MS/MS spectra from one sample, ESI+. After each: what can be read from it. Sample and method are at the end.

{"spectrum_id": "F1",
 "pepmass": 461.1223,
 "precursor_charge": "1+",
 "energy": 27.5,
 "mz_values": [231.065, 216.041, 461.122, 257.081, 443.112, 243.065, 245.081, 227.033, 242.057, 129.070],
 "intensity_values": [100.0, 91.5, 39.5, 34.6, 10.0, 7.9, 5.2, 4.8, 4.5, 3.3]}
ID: The ion is C26H21O8+.
Peak formulas, by exact mass: 216.041: C12H8O4+•; 227.033: C13H7O4+; 231.065: C13H11O4+; 243.065: C14H11O4+; 245.081: C14H13O4+; 257.081: C15H13O4+; 443.112: C26H19O7+ loss of H2O; 461.122: C26H21O8+ precursor

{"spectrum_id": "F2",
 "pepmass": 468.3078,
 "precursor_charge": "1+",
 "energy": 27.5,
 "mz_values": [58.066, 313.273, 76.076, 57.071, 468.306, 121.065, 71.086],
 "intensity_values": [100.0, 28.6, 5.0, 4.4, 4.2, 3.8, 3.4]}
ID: The ion is C22H47NO7P+.
Peak formulas, by exact mass: 57.071: C4H9+; 58.066: C3H8N+; 76.076: C3H10NO+; 313.273: C19H37O3+; 468.306: C22H47NO7P+ precursor

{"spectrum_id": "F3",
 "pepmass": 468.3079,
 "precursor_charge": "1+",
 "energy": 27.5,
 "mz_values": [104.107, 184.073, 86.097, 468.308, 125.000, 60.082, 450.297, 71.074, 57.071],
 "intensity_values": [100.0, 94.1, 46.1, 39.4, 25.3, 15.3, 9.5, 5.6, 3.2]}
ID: Fragments are those of a lysophosphatidylcholine. Mass fits LPC 14:0, C22H46NO7P, as [M+H]+.
Peak formulas, by exact mass: 60.082: C3H10N+; 86.097: C5H12N+; 104.107: C5H14NO+; 125.000: C2H6O4P+; 184.073: C5H15NO4P+; 450.297: C22H45NO6P+ loss of H2O; 468.308: C22H47NO7P+ precursor

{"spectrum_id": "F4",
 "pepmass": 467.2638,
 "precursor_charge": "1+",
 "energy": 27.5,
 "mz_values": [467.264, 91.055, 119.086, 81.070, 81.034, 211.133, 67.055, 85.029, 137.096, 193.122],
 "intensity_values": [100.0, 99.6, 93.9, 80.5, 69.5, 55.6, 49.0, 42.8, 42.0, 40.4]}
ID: Tentative composition C25H39O8+.
Peak formulas, by exact mass: 67.055: C5H7+; 81.034: C5H5O+; 81.070: C6H9+; 85.029: C4H5O2+; 91.055: C7H7+; 119.086: C9H11+; 137.096: C9H13O+; 193.122: C12H17O2+; 211.133: C12H19O3+; 467.264: C25H39O8+ precursor

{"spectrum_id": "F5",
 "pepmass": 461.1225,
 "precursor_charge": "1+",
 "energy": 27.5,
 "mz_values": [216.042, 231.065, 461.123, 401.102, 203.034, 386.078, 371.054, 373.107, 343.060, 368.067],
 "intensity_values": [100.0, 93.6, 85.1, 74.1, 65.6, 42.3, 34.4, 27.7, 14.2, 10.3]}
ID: Tentative composition C26H21O8+.
Peak formulas, by exact mass: 203.034: C11H7O4+; 216.042: C12H8O4+•; 231.065: C13H11O4+; 343.060: C21H11O5+; 368.067: C23H12O5+•; 373.107: C23H17O5+ loss of C3H4O3; 386.078: C23H14O6+•; 401.102: C24H17O6+ loss of C2H4O2; 461.123: C26H21O8+ precursor

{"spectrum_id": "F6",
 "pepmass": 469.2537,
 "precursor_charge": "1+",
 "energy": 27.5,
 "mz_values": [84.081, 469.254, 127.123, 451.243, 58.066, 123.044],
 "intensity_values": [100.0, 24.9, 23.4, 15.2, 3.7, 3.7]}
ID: Precursor ion composition C23H37N2O8+; no structure assigned.
Peak formulas, by exact mass: 84.081: C5H10N+; 127.123: C7H15N2+; 451.243: C23H35N2O7+ loss of H2O; 469.254: C23H37N2O8+ precursor

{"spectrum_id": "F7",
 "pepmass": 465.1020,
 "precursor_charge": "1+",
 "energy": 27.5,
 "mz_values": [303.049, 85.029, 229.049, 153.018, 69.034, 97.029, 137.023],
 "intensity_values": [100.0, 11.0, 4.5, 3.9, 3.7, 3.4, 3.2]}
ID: Level 2: Hyperoside | C21H20O12 | [M+H]+ | O=c1c(OC2OC(CO)C(O)C(O)C2O)c(-c2ccc(O)c(O)c2)oc2cc(O)cc(O)c12 The isomer Isoquercitroside (O=c1c(OC2OC(C(O)CO)C(O)C2O)c(-c2ccc(O)c(O)c2)oc2cc(O)cc(O)c12) fits about as well. Belongs to Flavonoids.
Peak formulas, by exact mass: 69.034: C4H5O+; 85.029: C4H5O2+; 97.029: C5H5O2+; 137.023: C7H5O3+; 153.018: C7H5O4+; 229.049: C13H9O4+; 303.049: C15H11O7+

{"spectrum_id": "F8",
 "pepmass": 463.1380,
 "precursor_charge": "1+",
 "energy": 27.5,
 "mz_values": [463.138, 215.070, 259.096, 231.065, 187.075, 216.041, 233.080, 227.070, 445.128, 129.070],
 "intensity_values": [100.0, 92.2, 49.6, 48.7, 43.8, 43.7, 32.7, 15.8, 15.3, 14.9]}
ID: Tentative composition C26H23O8+.
Peak formulas, by exact mass: 129.070: C10H9+; 187.075: C12H11O2+; 215.070: C13H11O3+; 216.041: C12H8O4+•; 227.070: C14H11O3+; 231.065: C13H11O4+; 233.080: C13H13O4+; 259.096: C15H15O4+; 445.128: C26H21O7+ loss of H2O; 463.138: C26H23O8+ precursor

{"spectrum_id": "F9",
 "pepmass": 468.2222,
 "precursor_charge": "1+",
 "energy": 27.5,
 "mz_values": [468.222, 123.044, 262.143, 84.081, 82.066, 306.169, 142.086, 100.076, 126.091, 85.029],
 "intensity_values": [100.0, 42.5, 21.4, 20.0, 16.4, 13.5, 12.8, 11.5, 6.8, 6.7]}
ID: The ion is C23H34NO9+.
Peak formulas, by exact mass: 82.066: C5H8N+; 84.081: C5H10N+; 85.029: C4H5O2+; 100.076: C5H10NO+; 123.044: C7H7O2+; 126.091: C7H12NO+; 142.086: C7H12NO2+; 262.143: C15H20NO3+; 306.169: C17H24NO4+; 468.222: C23H34NO9+ precursor

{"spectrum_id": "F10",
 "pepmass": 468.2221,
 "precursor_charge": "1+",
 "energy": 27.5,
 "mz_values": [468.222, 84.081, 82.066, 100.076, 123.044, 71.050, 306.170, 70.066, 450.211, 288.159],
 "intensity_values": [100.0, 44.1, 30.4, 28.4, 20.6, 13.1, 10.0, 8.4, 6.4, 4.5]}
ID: The ion is C23H34NO9+.
Peak formulas, by exact mass: 70.066: C4H8N+; 71.050: C4H7O+; 82.066: C5H8N+; 84.081: C5H10N+; 100.076: C5H10NO+; 123.044: C7H7O2+; 288.159: C17H22NO3+; 306.170: C17H24NO4+; 450.211: C23H32NO8+ loss of H2O; 468.222: C23H34NO9+ precursor

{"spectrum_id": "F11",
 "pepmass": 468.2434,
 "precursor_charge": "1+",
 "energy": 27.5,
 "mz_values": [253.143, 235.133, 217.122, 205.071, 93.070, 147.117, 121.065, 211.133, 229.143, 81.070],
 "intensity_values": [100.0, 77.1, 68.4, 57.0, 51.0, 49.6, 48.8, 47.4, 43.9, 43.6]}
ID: Ion C20H38NO11+, likely [M+NH4]+ of C20H34O11; structure open.
Peak formulas, by exact mass: 81.070: C6H9+; 93.070: C7H9+; 121.065: C8H9O+; 147.117: C11H15+; 205.071: C8H13O6+; 211.133: C12H19O3+; 217.122: C14H17O2+; 229.143: C12H21O4+; 235.133: C14H19O3+; 253.143: C14H21O4+

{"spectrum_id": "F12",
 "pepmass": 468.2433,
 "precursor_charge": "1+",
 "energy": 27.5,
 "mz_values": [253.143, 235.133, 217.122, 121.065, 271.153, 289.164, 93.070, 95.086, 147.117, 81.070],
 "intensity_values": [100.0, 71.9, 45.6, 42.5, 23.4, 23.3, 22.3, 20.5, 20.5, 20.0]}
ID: The ion is C20H38NO11+.
Peak formulas, by exact mass: 81.070: C6H9+; 93.070: C7H9+; 95.086: C7H11+; 121.065: C8H9O+; 147.117: C11H15+; 217.122: C14H17O2+; 235.133: C14H19O3+; 253.143: C14H21O4+; 271.153: C14H23O5+; 289.164: C14H25O6+

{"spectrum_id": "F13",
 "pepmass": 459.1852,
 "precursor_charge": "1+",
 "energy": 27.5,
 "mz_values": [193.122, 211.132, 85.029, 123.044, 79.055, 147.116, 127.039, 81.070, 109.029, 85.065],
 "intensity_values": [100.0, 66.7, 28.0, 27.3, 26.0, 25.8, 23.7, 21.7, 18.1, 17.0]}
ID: Tentative composition C21H31O11+.
Peak formulas, by exact mass: 79.055: C6H7+; 81.070: C6H9+; 85.029: C4H5O2+; 85.065: C5H9O+; 109.029: C6H5O2+; 123.044: C7H7O2+; 127.039: C6H7O3+; 147.116: C11H15+; 193.122: C12H17O2+; 211.132: C12H19O3+

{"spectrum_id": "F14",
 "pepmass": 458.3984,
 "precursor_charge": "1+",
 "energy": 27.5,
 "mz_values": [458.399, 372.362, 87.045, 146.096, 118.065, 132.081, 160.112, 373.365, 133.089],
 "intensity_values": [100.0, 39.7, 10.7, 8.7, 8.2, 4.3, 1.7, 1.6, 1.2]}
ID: The ion is C30H52NO2+.
Peak formulas, by exact mass: 87.045: C4H7O2+; 118.065: C8H8N+; 132.081: C9H10N+; 146.096: C10H12N+; 160.112: C11H14N+; 372.362: C26H46N+ loss of C4H6O2; 458.399: C30H52NO2+ precursor

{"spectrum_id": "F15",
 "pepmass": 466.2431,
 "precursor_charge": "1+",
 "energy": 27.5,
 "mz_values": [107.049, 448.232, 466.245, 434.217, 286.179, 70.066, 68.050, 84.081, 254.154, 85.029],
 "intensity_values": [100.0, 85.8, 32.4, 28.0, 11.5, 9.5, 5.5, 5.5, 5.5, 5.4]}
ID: Ion C24H36NO8+, likely [M+H]+ of C24H35NO8; structure open.
Peak formulas, by exact mass: 68.050: C4H6N+; 70.066: C4H8N+; 84.081: C5H10N+; 85.029: C4H5O2+; 107.049: C7H7O+; 254.154: C17H20NO+; 286.179: C18H24NO2+; 434.217: C23H32NO7+ loss of CH4O; 448.232: C24H34NO7+ loss of H2O; 466.245: C24H36NO8+ precursor

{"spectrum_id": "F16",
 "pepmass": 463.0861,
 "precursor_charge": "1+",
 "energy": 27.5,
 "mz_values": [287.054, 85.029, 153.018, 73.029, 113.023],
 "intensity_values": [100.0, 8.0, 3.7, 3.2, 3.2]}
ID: [M+H]+, C21H18O12, O=C(O)C1OC(Oc2c(-c3ccc(O)cc3)oc3cc(O)cc(O)c3c2=O)C(O)C(O)C1O, Kaempferol 3-glucuronide [level 2] Stereochemistry is not determined.
Peak formulas, by exact mass: 73.029: C3H5O2+; 85.029: C4H5O2+; 113.023: C5H5O3+; 153.018: C7H5O4+; 287.054: C15H11O6+

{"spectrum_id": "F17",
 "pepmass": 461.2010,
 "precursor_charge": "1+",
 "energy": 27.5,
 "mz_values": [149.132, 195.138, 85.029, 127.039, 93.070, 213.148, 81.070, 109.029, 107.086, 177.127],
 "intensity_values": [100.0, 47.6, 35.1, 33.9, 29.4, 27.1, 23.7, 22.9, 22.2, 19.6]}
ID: Best formula C21H32O11 as [M+H]+; not identified further.
Peak formulas, by exact mass: 81.070: C6H9+; 85.029: C4H5O2+; 93.070: C7H9+; 107.086: C8H11+; 109.029: C6H5O2+; 127.039: C6H7O3+; 149.132: C11H17+; 177.127: C12H17O+; 195.138: C12H19O2+; 213.148: C12H21O3+

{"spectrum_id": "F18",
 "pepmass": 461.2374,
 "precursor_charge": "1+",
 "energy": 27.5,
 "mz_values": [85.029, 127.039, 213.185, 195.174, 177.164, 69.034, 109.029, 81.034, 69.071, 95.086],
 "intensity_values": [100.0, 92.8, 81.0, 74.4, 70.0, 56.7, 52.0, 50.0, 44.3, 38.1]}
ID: The ion is C22H37O10+.
Peak formulas, by exact mass: 69.034: C4H5O+; 69.071: C5H9+; 81.034: C5H5O+; 85.029: C4H5O2+; 95.086: C7H11+; 109.029: C6H5O2+; 127.039: C6H7O3+; 177.164: C13H21+; 195.174: C13H23O+; 213.185: C13H25O2+

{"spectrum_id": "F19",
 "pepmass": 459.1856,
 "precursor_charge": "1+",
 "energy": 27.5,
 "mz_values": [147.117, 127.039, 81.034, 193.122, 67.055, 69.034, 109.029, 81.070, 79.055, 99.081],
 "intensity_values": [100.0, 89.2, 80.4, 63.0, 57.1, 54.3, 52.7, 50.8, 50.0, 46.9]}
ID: Ion C21H31O11+, likely [M+H]+ of C21H30O11; structure open.
Peak formulas, by exact mass: 67.055: C5H7+; 69.034: C4H5O+; 79.055: C6H7+; 81.034: C5H5O+; 81.070: C6H9+; 99.081: C6H11O+; 109.029: C6H5O2+; 127.039: C6H7O3+; 147.117: C11H15+; 193.122: C12H17O2+

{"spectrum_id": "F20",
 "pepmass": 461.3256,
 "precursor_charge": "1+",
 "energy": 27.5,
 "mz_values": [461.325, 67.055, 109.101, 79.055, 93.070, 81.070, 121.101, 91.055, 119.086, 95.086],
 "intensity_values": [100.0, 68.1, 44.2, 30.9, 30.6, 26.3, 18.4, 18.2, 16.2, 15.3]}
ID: The ion is C28H45O5+.
Peak formulas, by exact mass: 67.055: C5H7+; 79.055: C6H7+; 81.070: C6H9+; 91.055: C7H7+; 93.070: C7H9+; 95.086: C7H11+; 109.101: C8H13+; 119.086: C9H11+; 121.101: C9H13+; 461.325: C28H45O5+ precursor

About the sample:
Source given for the study: Coriandrum sativum
MS platform: Q Exactive
Dataset: Reference metabolome of Coriandrum sativum, several tissues, redundant spectra removed
